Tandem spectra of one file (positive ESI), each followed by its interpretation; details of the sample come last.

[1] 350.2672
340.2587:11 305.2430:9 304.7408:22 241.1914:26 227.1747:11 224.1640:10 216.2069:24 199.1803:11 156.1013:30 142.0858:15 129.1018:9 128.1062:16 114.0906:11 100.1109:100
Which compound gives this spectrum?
Main product ions: 241.1914 C18H25+, 156.1013 C8H14NO2+, 142.0858 C7H12NO2+, 128.1062 C7H14NO+, 114.0906 C6H12NO+, 100.1109 C6H14N+. Ion formula C21H36NO3+; adduct and structure open. Retention time: 353 s.

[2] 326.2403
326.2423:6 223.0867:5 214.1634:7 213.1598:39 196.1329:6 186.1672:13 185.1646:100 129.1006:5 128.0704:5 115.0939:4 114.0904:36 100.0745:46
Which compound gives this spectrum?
Ion formula C17H32N3O3+; adduct and structure open. May be an in-source fragment. Retention time: 431 s.

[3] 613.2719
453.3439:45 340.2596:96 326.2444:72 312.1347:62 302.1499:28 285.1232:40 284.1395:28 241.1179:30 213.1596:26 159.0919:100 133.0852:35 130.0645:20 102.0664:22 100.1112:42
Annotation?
Assigned ions: 213.1596 C11H21N2O2+, 159.0919 C10H11N2+, 130.0645 C9H8N+, 102.0664 C3H8N3O+, 100.1112 C6H14N+. Likely formula C33H36N6O6 ([M+H]+, ion C33H37N6O6+). Retention time: 448 s.

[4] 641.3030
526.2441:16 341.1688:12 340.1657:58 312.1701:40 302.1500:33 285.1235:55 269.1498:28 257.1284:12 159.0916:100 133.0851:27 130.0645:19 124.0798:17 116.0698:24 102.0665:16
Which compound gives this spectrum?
Assigned ions: 526.2441 C30H32N5O4+, 159.0916 C10H11N2+, 130.0645 C9H8N+, 116.0698 C5H10NO2+, 102.0665 C3H8N3O+. Likely formula C35H40N6O6 ([M+H]+, ion C35H41N6O6+). Retention time: 485 s.

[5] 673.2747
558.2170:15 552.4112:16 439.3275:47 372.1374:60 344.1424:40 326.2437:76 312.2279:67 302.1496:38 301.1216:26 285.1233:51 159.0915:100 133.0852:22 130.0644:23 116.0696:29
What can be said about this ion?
Main product ions: 372.1374 C27H18NO+, 344.1424 C26H18N+, 159.0915 C10H11N2+, 116.0696 C5H10NO2+. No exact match. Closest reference: xeneprotide A, CC1OC(=O)C2CCCN2C(=O)C(Cc2c[nH]c3ccccc23)NC(=O)C(Cc2c[nH]c3ccccc23)NC(=O)C1NC(=O)Cc1ccccc1 ([M+H]+ 689.3082), shifted by -16.0313 (-CH4). (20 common, 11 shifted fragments) Ion C38H37N6O6+, neutral C38H36N6O6. The link is tentative. Retention time: 485 s.

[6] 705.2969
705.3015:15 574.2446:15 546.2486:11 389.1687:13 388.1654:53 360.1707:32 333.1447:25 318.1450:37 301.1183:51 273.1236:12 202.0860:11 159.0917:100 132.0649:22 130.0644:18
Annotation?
Main product ions: 159.0917 C10H11N2+, 130.0644 C9H8N+. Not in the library, but it fragments like xeneprotide A (CC1OC(=O)C2CCCN2C(=O)C(Cc2c[nH]c3ccccc23)NC(=O)C(Cc2c[nH]c3ccccc23)NC(=O)C1NC(=O)Cc1ccccc1) offset by +15.9949 = +O. 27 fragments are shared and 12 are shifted. That gives C39H40N6O7 ([M+H]+). Reads as an extra oxygen (hydroxylated or oxidized form). Retention time: 491 s.

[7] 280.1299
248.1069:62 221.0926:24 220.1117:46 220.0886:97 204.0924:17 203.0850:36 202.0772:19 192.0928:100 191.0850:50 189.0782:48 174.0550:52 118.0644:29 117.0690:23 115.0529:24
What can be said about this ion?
Fragments: 248.1069 C17H14NO+, 191.0850 C15H11+, 174.0550 C10H8NO2+. Best formula C18H17NO2 as [M+H]+; not identified further. Retention time: 499 s.

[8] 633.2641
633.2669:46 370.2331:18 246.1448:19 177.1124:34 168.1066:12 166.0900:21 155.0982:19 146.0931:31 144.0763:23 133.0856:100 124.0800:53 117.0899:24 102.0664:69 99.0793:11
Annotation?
Unknown. Retention time: 538 s.

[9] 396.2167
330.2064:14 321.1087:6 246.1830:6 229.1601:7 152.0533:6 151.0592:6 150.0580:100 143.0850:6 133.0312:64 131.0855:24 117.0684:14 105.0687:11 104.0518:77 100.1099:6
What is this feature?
Fragments: 150.0580 C5H12NO2S+, 133.0312 C5H9O2S+, 104.0518 C4H10NS+. Likely formula C21H33NO4S ([M+H]+, ion C21H34NO4S+). Likely class: Carboxylic acids and derivatives. Retention time: 555 s.

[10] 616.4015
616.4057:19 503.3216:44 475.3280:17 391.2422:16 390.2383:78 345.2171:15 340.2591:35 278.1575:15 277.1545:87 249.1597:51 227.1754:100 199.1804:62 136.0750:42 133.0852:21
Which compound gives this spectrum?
Main product ions: 390.2383 C21H32N3O4+, 199.1804 C11H23N2O+. Likely formula C33H53N5O6 ([M+H]+, ion C33H54N5O6+). Likely class: Carboxylic acids and derivatives. Retention time: 579 s.

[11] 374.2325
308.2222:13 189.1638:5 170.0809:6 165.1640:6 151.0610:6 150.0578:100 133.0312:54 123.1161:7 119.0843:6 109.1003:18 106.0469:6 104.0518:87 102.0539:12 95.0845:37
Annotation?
Fragment formulas: 150.0578 C5H12NO2S+, 133.0312 C5H9O2S+, 109.1003 C8H13+, 104.0518 C4H10NS+, 102.0539 C4H8NO2+, 95.0845 C7H11+. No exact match. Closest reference: FA 13:1 amide of methionine ([M+H]+ 344.2254), shifted by +30.0106 (+CH2O). 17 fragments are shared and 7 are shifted. So [M+H]+ of C19H35NO4S. The link is tentative. Retention time: 601 s.

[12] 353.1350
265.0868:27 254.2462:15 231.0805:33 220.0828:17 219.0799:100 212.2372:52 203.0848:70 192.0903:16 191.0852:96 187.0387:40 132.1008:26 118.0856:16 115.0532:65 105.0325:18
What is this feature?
Fragments: 219.0799 C16H11O+, 203.0848 C16H11+, 191.0852 C15H11+. Likely formula C21H20O5 ([M+H]+, ion C21H21O5+). Retention time: 622 s.

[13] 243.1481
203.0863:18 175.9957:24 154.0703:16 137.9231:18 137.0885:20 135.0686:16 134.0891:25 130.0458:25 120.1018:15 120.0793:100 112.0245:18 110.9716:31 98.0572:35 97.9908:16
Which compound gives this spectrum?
Not annotated. Retention time: 650 s.

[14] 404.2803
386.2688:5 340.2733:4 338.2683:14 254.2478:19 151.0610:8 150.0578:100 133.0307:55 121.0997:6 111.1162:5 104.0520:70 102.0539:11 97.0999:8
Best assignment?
Fragments: 338.2683 C20H36NO3+, 254.2478 C16H32NO+, 150.0578 C5H12NO2S+, 133.0307 C5H9O2S+, 104.0520 C4H10NS+, 102.0539 C4H8NO2+. Likely formula C21H41NO4S ([M+H]+, ion C21H42NO4S+). Likely class: Carboxylic acids and derivatives. Retention time: 699 s.

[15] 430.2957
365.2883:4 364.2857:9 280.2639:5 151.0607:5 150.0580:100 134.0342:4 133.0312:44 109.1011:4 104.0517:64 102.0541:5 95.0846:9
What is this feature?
Fragments: 150.0580 C5H12NO2S+, 133.0312 C5H9O2S+, 104.0517 C4H10NS+. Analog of FA 18:2 amide of methionine; mass difference +18.0106, +H2O. (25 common, 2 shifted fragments) That gives C23H44NO4S+. Suggests water added: a hydrated form, or a less dehydrated ion of the same compound. Retention time: 714 s.

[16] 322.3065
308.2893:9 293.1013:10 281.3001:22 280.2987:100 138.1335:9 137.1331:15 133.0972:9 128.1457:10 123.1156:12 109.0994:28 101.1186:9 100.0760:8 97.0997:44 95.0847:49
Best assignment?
Fragments: 280.2987 C19H38N+, 109.0994 C8H13+, 97.0997 C7H13+, 95.0847 C7H11+. Ion formula C21H40NO+; adduct and structure open. Retention time: 756 s.

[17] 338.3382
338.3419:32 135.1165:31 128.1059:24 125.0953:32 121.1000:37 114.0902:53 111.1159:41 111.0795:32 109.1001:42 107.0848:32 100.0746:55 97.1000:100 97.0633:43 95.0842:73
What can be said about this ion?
Ion formula C22H44NO+; adduct and structure open. Likely class: Fatty Acyls. Retention time: 870 s.

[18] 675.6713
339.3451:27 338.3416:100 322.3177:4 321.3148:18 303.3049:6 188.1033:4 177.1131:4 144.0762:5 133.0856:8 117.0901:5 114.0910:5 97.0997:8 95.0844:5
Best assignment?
Main product ions: 338.3416 C22H44NO+, 321.3148 C22H41O+. Ion formula C44H87N2O2+; adduct and structure open. Likely class: Fatty Acyls. Retention time: 873 s.

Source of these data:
Species: Photorhabdus or Xenorhabdus
Instrument: impact
Preparation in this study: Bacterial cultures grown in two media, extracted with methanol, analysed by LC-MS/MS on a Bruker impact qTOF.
Method: Bruker impact qTOF LC-MS/MS
Extract: methanol
Material: bacterial culture extract
Dataset: PhotoXeno Thai screen
Repository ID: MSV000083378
